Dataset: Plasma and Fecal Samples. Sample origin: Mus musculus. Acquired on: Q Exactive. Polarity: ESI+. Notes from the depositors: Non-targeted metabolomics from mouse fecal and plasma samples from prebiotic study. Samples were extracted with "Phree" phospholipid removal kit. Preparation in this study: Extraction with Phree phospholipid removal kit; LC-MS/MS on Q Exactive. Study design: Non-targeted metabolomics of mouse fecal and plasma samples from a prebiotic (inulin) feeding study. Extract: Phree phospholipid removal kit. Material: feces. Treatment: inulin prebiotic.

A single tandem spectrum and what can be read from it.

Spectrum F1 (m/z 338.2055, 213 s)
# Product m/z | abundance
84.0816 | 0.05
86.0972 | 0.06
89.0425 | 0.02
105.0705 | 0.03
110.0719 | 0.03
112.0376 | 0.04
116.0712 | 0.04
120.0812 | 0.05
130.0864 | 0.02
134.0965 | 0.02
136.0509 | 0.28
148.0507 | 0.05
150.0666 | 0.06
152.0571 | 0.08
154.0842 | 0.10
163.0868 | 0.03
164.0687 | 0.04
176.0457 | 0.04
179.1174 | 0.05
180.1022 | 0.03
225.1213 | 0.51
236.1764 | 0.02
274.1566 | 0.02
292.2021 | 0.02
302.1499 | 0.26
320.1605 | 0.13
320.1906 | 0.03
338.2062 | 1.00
Ion C15H29N3NaO4+, likely [M+Na]+ of C15H29N3O4; structure open. This ion alone may not settle the call.
